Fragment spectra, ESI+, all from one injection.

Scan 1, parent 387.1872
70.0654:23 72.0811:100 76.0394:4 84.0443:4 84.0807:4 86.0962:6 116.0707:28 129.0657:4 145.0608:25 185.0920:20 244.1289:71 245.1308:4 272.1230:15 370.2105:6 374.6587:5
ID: Ion C16H27N4O7+, likely [M+H]+ of C16H26N4O7; structure open. (p = 0.90). Retention 0.7 min.
Chance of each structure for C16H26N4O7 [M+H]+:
CC(C)C(NC(=O)C(CC(=O)O)NC(=O)CN)C(=O)N1CCCC1C(=O)O (in silico), p=0.14
none of these, p=0.86
Peak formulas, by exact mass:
272.1230 C11H18N3O5+
244.1289 C10H18N3O4+
185.0920 C8H13N2O3+
145.0608 C5H9N2O3+
129.0657 C5H9N2O2+
116.0707 C5H10NO2+
86.0962 C5H12N+
84.0807 C5H10N+
72.0811 C4H10N+
70.0654 C4H8N+

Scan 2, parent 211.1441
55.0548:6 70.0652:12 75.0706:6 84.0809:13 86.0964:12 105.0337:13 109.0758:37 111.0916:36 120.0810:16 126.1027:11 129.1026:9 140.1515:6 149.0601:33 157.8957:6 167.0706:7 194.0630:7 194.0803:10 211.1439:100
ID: Ion formula C11H19N2O2+; adduct and structure open. (p = 0.95). Retention 0.7 min.
Peak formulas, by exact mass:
211.1439 C11H19N2O2+ (precursor)
129.1026 C6H13N2O+ (loss of C5H6O)
120.0810 C8H10N+ (loss of C3H9NO2)
111.0916 C6H11N2+
109.0758 C6H9N2+
105.0337 C7H5O+
86.0964 C5H12N+
84.0809 C5H10N+
70.0652 C4H8N+
55.0548 C4H7+

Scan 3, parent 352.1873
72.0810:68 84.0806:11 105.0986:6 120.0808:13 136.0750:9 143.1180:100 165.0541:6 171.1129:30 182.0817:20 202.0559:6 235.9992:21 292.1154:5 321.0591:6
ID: Ion C17H26N3O5+, likely [M+H]+ of C17H25N3O5; structure open. Class: Polypeptides. (p = 0.96). Retention 1.0 min.
Chance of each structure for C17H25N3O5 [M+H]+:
Ala-Val-Tyr, CC(N)C(=O)NC(C(=O)NC(Cc1ccc(O)cc1)C(=O)O)C(C)C, p=0.51
Val-Ala-Tyr, CC(NC(=O)C(N)C(C)C)C(=O)NC(Cc1ccc(O)cc1)C(=O)O, p=0.10
Gly-Leu-Tyr, CC(C)CC(NC(=O)CN)C(=O)NC(Cc1ccc(O)cc1)C(=O)O, p=0.08
none of these, p=0.31
Peak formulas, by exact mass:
182.0817 C9H12NO3+
171.1129 C8H15N2O2+
165.0541 C9H9O3+
143.1180 C7H15N2O+
136.0750 C8H10NO+
120.0808 C8H10N+
84.0806 C5H10N+
72.0810 C4H10N+

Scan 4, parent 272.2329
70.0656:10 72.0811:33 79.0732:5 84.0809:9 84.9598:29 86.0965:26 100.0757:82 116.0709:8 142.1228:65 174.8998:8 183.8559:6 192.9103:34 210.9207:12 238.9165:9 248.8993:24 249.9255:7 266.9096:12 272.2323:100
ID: Ion formula C14H30N3O2+; adduct and structure open. (p = 0.93). Retention 1.1 min.
Peak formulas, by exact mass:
272.2323 C14H30N3O2+ (precursor)
142.1228 C8H16NO+
116.0709 C5H10NO2+
100.0757 C5H10NO+
86.0965 C5H12N+
84.0809 C5H10N+
72.0811 C4H10N+
70.0656 C4H8N+

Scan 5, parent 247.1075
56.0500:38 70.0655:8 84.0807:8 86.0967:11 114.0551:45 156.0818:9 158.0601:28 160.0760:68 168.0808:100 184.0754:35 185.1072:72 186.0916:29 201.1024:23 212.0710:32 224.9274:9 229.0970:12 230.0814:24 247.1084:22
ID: Best formula C13H14N2O3 as [M+H]+; not identified further. Retention 1.2 min.
Peak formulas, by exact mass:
247.1084 C13H15N2O3+ (precursor)
230.0814 C13H12NO3+ (loss of NH3)
229.0970 C13H13N2O2+ (loss of H2O)
212.0710 C13H10NO2+ (loss of H2O + NH3)
201.1024 C12H13N2O+ (loss of CH2O2)
186.0916 C12H12NO+ (loss of CH3NO2)
185.1072 C12H13N2+ (loss of CH2O3)
184.0754 C12H10NO+ (loss of CH5NO2)
168.0808 C12H10N+ (loss of CH5NO3)
160.0760 C10H10NO+ (loss of C3H5NO2)
158.0601 C10H8NO+ (loss of C3H7NO2)
156.0818 C11H10N+ (loss of C2H5NO3)
114.0551 C5H8NO2+
84.0807 C5H10N+
70.0655 C4H8N+
56.0500 C3H6N+

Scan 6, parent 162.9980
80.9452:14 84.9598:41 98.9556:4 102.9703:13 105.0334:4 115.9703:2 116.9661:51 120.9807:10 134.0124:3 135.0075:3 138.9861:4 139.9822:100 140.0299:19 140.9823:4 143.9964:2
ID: No confident match or formula. Retention 1.6 min.

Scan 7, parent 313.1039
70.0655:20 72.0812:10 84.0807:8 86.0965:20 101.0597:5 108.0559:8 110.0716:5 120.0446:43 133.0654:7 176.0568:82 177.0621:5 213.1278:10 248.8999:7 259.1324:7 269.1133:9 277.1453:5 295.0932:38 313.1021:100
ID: Level 3: C14H12N6O3 | [M+H]+ | Pteroic acid or isomer | OC(=O)c1ccc(NCc2cnc3[nH]c(N)nc(=O)c3n2)cc1. (Organoheterocyclic compounds / Pteridines and derivatives). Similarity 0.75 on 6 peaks. Retention 2.4 min.
Peak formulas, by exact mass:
313.1021 C14H13N6O3+ (precursor)
295.0932 C14H11N6O2+ (loss of H2O)
269.1133 C13H13N6O+ (loss of CO2)
176.0568 C7H6N5O+
120.0446 C7H6NO+
108.0559 C5H6N3+

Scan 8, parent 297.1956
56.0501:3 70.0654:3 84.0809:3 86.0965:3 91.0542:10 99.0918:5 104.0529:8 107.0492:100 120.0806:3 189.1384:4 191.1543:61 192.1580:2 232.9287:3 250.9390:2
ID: Ion C19H25N2O+, likely [M+H]+ of C19H24N2O; structure open. (p = 0.85). Retention 2.4 min.
Peak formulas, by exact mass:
191.1543 C12H19N2+
107.0492 C7H7O+
99.0918 C5H11N2+
91.0542 C7H7+

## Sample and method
Organism or sample type: Rattus norvegicus
Mass spectrometer: maXis
Method: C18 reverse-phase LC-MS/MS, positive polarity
Material: feces
Project: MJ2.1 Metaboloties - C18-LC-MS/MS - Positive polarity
